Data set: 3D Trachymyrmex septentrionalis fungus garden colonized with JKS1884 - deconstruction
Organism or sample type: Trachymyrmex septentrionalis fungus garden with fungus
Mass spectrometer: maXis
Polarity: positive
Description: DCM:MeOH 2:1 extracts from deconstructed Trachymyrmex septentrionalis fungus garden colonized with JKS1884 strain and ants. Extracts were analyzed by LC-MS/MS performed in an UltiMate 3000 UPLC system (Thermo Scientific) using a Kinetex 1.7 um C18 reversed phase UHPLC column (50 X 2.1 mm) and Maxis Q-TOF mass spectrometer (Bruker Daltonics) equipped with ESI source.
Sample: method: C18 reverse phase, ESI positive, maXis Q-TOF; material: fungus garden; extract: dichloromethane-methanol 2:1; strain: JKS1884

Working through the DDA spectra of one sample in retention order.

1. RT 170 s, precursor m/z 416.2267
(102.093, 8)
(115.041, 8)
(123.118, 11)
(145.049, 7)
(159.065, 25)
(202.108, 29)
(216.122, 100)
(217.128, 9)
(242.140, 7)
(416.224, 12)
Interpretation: Ion C20H34NO8+, likely [M+H]+ of C20H33NO8; structure open.
Structure candidates for C20H33NO8 [M+H]+, most likely first: 17% COC(=O)CCC(=O)OCCN1C(C)(C)CC(OC(=O)CCC(=O)O)CC1(C)C (in silico); 83% other
Annotated peaks: 416.224: precursor; 216.122: C10H18NO4+; 202.108: C9H16NO4+; 159.065: C7H11O4+; 145.049: C6H9O4+; 123.118: C9H15+

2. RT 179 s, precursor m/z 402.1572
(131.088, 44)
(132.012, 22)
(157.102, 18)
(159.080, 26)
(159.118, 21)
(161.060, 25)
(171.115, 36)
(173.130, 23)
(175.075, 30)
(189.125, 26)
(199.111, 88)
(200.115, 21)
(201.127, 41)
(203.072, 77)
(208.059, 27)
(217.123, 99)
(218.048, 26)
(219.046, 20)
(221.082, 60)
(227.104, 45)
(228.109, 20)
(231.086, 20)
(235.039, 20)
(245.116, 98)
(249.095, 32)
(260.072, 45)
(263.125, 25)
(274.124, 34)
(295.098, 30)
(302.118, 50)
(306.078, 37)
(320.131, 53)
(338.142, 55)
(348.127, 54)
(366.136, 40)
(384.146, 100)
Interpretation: Ion C18H28NO7S+, likely [M+H]+ of C18H27NO7S; structure open.
Annotated peaks: 384.146: C18H26NO6S+ (loss of H2O); 366.136: C18H24NO5S+ (loss of 2 H2O); 348.127: C18H22NO4S+ (loss of 3 H2O); 338.142: C17H24NO4S+ (loss of CH2O2 + H2O); 320.131: C17H22NO3S+ (loss of CH6O4); 306.078: C12H18O7S+•; 302.118: C14H22O5S+•; 260.072: C11H16O5S+•; 249.095: C14H17O2S+; 245.116: C15H17O3+; 231.086: C10H15O6+; 221.082: C12H13O4+; 218.048: C8H12NO4S+; 217.123: C14H17O2+; 203.072: C15H9N+•; 201.127: C14H17O+; 199.111: C14H15O+; 175.075: C11H11O2+; 161.060: C10H9O2+; 159.118: C12H15+; 159.080: C11H11O+; 132.012: C4H6NO2S+

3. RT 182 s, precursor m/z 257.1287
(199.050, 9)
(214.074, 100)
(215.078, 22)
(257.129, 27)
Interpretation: Ion formula C15H17N2O2+; adduct and structure open.
Annotated peaks: 257.129: precursor; 214.074: C12H10N2O2+•; 199.050: C11H7N2O2+ (loss of C4H10)

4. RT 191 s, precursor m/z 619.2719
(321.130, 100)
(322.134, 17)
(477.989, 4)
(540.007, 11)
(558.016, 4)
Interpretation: Ion formula C30H44NaO12+; adduct and structure open.
Annotated peaks: 321.130: C15H22NaO6+

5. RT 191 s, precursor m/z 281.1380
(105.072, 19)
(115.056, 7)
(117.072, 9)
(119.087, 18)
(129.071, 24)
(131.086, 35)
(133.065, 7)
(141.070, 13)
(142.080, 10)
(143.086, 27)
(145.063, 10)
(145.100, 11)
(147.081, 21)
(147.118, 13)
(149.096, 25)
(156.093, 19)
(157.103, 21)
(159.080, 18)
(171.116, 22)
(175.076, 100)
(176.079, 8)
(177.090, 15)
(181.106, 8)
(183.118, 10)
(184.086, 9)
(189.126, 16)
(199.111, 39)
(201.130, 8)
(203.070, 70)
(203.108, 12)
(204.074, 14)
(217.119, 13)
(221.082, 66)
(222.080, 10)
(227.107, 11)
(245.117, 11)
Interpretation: Ion formula C15H21O5+; adduct and structure open. Class: Prenol lipids.
Annotated peaks: 245.117: C15H17O3+ (loss of 2 H2O); 227.107: C15H15O2+ (loss of 3 H2O); 221.082: C12H13O4+ (loss of C3H8O); 203.108: C13H15O2+ (loss of C2H6O3); 203.070: C12H11O3+ (loss of C3H10O2); 199.111: C14H15O+ (loss of CH6O4); 181.106: C7H17O5+; 175.076: C11H11O2+; 171.116: C13H15+; 159.080: C11H11O+; 156.093: C12H12+•; 149.096: C10H13O+; 147.118: C11H15+; 147.081: C10H11O+; 143.086: C11H11+; 141.070: C11H9+; 133.065: C9H9O+; 131.086: C10H11+; 129.071: C10H9+

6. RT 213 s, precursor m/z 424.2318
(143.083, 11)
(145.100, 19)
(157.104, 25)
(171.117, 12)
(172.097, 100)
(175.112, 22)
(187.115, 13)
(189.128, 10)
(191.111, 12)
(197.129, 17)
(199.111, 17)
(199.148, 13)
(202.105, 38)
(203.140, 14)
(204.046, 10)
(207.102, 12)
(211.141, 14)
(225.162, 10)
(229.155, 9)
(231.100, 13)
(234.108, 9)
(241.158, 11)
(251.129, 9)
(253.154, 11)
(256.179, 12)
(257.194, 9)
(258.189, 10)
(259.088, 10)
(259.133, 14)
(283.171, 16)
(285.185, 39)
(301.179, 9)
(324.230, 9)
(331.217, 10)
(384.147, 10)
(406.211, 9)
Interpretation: Ion formula C22H34NO7+; adduct and structure open.
Annotated peaks: 301.179: C19H25O3+; 285.185: C19H25O2+; 283.171: C19H23O2+; 259.133: C16H19O3+; 251.129: C14H19O4+; 241.158: C17H21O+; 207.102: C12H15O3+; 199.148: C15H19+; 199.111: C14H15O+; 189.128: C13H17O+; 175.112: C12H15O+; 172.097: C8H14NO3+; 171.117: C13H15+

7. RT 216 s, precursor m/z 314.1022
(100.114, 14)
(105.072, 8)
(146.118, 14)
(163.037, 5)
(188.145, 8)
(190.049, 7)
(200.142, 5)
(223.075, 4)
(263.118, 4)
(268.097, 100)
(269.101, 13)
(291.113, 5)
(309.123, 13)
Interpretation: Ion C17H16NO5+, likely [M+H]+ of C17H15NO5; structure open. Class: Carboxylic acids and derivatives.
Structure candidates for C17H15NO5 [M+H]+, most likely first: 19% O=C(O)C(Cc1ccccc1)N1Cc2c(O)cc(O)cc2C1=O (in silico); 81% other
Annotated peaks: 268.097: C16H14NO3+ (loss of CH2O2); 223.075: C15H11O2+ (loss of C2H5NO3)

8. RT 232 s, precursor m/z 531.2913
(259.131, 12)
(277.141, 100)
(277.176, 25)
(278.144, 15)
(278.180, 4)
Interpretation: Ion formula C28H44NaO8+; adduct and structure open.
Annotated peaks: 277.141: C14H22NaO4+; 259.131: C14H20NaO3+

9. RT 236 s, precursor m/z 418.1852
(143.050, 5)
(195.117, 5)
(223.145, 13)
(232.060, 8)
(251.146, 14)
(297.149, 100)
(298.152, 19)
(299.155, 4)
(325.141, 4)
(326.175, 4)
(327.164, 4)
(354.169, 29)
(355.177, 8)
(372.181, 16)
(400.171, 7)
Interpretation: Ion C22H28NO7+, likely [M+H]+ of C22H27NO7; structure open.
Annotated peaks: 372.181: C21H26NO5+ (loss of CH2O2); 354.169: C21H24NO4+ (loss of CH2O2 + H2O); 326.175: C20H24NO3+ (loss of C2H4O4); 297.149: C19H21O3+; 232.060: C12H10NO4+; 195.117: C15H15+

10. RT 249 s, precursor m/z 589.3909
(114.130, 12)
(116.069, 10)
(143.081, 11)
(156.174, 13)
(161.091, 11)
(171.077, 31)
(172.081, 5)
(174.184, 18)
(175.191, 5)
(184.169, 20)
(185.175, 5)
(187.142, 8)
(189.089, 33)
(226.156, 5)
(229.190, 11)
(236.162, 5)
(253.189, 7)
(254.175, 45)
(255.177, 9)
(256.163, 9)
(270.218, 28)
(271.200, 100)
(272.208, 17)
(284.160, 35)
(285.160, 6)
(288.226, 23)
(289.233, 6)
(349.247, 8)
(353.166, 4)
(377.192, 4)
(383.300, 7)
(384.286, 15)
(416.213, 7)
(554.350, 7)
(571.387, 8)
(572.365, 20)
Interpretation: Ion C27H53N6O8+, likely [M+H]+ of C27H52N6O8; structure open. Class: Carboxylic acids and derivatives.
Annotated peaks: 572.365: C27H50N5O8+ (loss of NH3); 416.213: C17H30N5O7+; 384.286: C20H38N3O4+; 377.192: C16H29N2O8+; 353.166: C12H25N4O8+; 289.233: C12H29N6O2+; 284.160: C13H22N3O4+; 272.208: C12H26N5O2+; 270.218: C14H28N3O2+; 256.163: C7H22N5O5+; 254.175: C14H24NO3+; 189.089: C8H9N6+; 184.169: C11H22NO+; 175.191: C8H23N4+; 171.077: C7H11N2O3+

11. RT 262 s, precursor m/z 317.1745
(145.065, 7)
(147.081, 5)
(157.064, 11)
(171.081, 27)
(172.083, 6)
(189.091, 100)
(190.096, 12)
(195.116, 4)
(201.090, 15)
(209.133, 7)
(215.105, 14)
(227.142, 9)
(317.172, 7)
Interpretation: Ion C19H25O4+, likely [M+H]+ of C19H24O4; structure open. Class: Prenol lipids.
Annotated peaks: 317.172: precursor; 227.142: C16H19O+ (loss of C3H6O3); 209.133: C16H17+; 195.116: C15H15+; 189.091: C12H13O2+; 171.081: C12H11O+; 147.081: C10H11O+; 145.065: C10H9O+

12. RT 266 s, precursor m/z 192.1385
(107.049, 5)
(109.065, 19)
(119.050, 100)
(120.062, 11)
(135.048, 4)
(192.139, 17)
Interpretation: Ion formula C12H18NO+; adduct and structure open. Class: Benzene and substituted derivatives.
Annotated peaks: 192.139: precursor; 119.050: C8H7O+ (loss of C4H11N); 109.065: C7H9O+ (loss of C5H9N); 107.049: C7H7O+ (loss of C5H11N)
